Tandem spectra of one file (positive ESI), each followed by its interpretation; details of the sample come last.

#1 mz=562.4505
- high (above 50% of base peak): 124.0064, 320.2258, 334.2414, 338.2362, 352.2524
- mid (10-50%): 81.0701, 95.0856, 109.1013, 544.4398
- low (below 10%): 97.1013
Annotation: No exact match. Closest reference: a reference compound, CCCCCCCCCCCCCCCC(O)C(CS(=O)(=O)O)NC(=O)CCCCCCCCCCCCCC ([M+H]+ 590.4813), shifted by -28.0313 (-C2H4). Ion C31H64NO5S+, neutral C31H63NO5S. The link is tentative. Retention time: 503 s.
Fragment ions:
- 81.0701 C6H9+
- 95.0856 C7H11+
- 109.1013 C8H13+
- 124.0064 C2H6NO3S+
- 320.2258 C16H34NO3S+
- 334.2414 C17H36NO3S+
- 338.2362 C16H36NO4S+
- 352.2524 C17H38NO4S+
- 544.4398 C31H62NO4S+ (H2O lost)

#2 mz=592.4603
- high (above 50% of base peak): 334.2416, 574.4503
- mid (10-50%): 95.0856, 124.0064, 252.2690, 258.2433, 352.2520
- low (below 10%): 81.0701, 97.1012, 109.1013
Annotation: Likely formula C32H65NO6S ([M+H]+, ion C32H66NO6S+). Retention time: 500 s.
Chance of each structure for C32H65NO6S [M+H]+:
- CC(C)CCCCCCCCCCCC(O)C(CS(=O)(=O)O)NC(=O)C(O)CCCCCCCCCCC(C)C, p=23%
- CCCCCCCCCCCCCCC(O)C(CS(=O)(=O)O)NC(=O)C(O)CCCCCCCCCCCCC, p=3%
- other, p=74%
Fragment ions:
- 81.0701 C6H9+
- 95.0856 C7H11+
- 97.1012 C7H13+
- 109.1013 C8H13+
- 124.0064 C2H6NO3S+
- 252.2690 C17H34N+
- 258.2433 C15H32NO2+
- 334.2416 C17H36NO3S+
- 352.2520 C17H38NO4S+
- 574.4503 C32H64NO5S+ (H2O lost)

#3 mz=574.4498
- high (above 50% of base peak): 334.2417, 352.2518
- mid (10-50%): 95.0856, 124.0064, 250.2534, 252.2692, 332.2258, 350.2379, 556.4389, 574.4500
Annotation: Level 3: related to the [M+H]+ ion of a known compound, CCCCCCCCCCCCCCCC(O)C(CS(=O)(=O)O)NC(=O)CCCCCCCCCCCCCC, with -CH4 (-16.0313 Da). Likely C32H63NO5S, observed as [M+H]+. The scaffold is a hypothesis. May be an in-source fragment of scan 2. Retention time: 498 s.
Fragment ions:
- 95.0856 C7H11+
- 124.0064 C2H6NO3S+
- 252.2692 C17H34N+
- 332.2258 C17H34NO3S+
- 334.2417 C17H36NO3S+
- 352.2518 C17H38NO4S+
- 556.4389 C32H62NO4S+ (H2O lost)
- 574.4500 C32H64NO5S+ (precursor)

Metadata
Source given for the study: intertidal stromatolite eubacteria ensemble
Acquired on: Q Exactive
Study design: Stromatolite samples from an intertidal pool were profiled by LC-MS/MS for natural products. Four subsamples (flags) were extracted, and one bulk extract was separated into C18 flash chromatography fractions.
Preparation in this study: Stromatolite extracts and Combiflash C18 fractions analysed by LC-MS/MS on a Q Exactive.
Run details: setting: intertidal pool
Study: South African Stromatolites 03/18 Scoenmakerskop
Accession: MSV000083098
